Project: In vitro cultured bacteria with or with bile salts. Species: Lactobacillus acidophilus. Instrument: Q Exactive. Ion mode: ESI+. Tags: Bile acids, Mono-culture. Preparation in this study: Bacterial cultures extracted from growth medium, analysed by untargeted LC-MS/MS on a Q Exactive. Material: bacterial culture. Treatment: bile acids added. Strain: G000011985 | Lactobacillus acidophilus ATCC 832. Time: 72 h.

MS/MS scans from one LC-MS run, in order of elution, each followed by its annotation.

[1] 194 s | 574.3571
89.060 = 100.00
70.065 = 88.33 <C4H8N+>
574.357 = 83.20 <C28H49N5NaO6+ (precursor)>
461.273 = 63.53 <C22H38N4NaO5+ loss of C6H11NO>
364.220 = 50.49
116.071 = 46.07 <C5H10NO2+>
133.086 = 40.11
251.136 = 33.20 <C11H20N2NaO3+>
318.215 = 25.24
86.096 = 24.46 <C5H12N+>
87.044 = 23.02 <C4H7O2+>
72.081 = 18.74 <C4H10N+>
187.108 = 17.09 <C8H15N2O3+>
110.071 = 13.24 <C5H8N3+>
462.276 = 13.10
73.029 = 11.24 <C3H5O2+>
229.154 = 11.10 <C11H21N2O3+>
120.081 = 10.73 <C8H10N+>
Assignment: C28H49N5NaO6+; most likely C28H49N5O6 as [M+Na]+. No structure assigned. This ion alone may not settle the call. Confidence 0.90.

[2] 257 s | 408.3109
355.263 = 100.00 <C24H35O2+ loss of 2 H2O + NH3>
356.266 = 26.71
373.274 = 21.51 <C24H37O3+ loss of H2O + NH3>
337.253 = 10.23 <C24H33O+ loss of H9NO3>
374.277 = 8.37
319.242 = 8.28 <C24H31+ loss of H11NO4>
245.153 = 8.20
199.148 = 7.28 <C15H19+>
213.164 = 7.18 <C16H21+ loss of C8H21NO4>
145.101 = 7.17 <C11H13+>
227.143 = 6.16
159.117 = 5.96 <C12H15+>
209.133 = 5.14 <C16H17+ loss of C8H25NO4>
105.070 = 4.90 <C8H9+>
147.117 = 4.77 <C11H15+>
227.179 = 4.26
107.086 = 4.24 <C8H11+>
185.133 = 3.92
Assignment: Ion formula C24H42NO4+; adduct and structure open. Class: Steroids and steroid derivatives. Confidence 1.00.

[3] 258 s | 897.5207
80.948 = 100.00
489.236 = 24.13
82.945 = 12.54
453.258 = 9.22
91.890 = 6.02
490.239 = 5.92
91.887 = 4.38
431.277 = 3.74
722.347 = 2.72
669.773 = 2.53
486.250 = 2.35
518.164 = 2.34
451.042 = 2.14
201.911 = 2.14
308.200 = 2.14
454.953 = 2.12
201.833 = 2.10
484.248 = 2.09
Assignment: No annotation.

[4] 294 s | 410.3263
357.279 = 100.00 <C24H37O2+ loss of 2 H2O + NH3>
358.282 = 30.83
215.179 = 15.04 <C16H23+ loss of C8H21NO4>
339.269 = 13.79 <C24H35O+ loss of H9NO3>
135.117 = 13.51 <C10H15+>
81.070 = 11.16 <C6H9+>
175.148 = 10.54 <C13H19+>
149.133 = 9.57 <C11H17+>
161.132 = 9.08 <C12H17+>
133.101 = 8.99 <C10H13+>
107.086 = 8.68 <C8H11+>
95.086 = 8.52 <C7H11+>
121.101 = 8.49 <C9H13+>
321.258 = 8.44 <C24H33+ loss of H11NO4>
195.139 = 8.25 <C12H19O2+>
147.117 = 7.98 <C11H15+>
247.169 = 7.90
261.184 = 7.29
Assignment: C24H44NO4+; most likely C24H40O4 as [M+NH4]+. No structure assigned. Class: Steroids and steroid derivatives. Confidence 0.99.
Candidates for C24H40O4 [M+NH4]+, with the chance of each: Deoxycholic acid, CC(CCC(=O)O)C1CCC2C3CCC4CC(O)CCC4(C)C3CC(O)C12C, p=0.08 | ChenoDeoxyCholic acid, CC(CCC(=O)O)C1CCC2C3C(O)CC4CC(O)CCC4(C)C3CCC12C, p=0.06 | CC(CCC(=O)O)C1CCC2C3CCC4CC(O)CCC4(C)C3C(O)CC12C, p=0.05 | 1beta,3alpha-Dihydroxy-5beta-cholan-24-oic Acid, CC(CCC(=O)O)C1CCC2C3CCC4CC(O)CC(O)C4(C)C3CCC12C, p=0.04 | 11beta,12beta-Dihydroxy-5beta-cholan-24-oic Acid, CC(CCC(=O)O)C1CCC2C3CCC4CCCCC4(C)C3C(O)C(O)C12C, p=0.03 | other, p=0.74
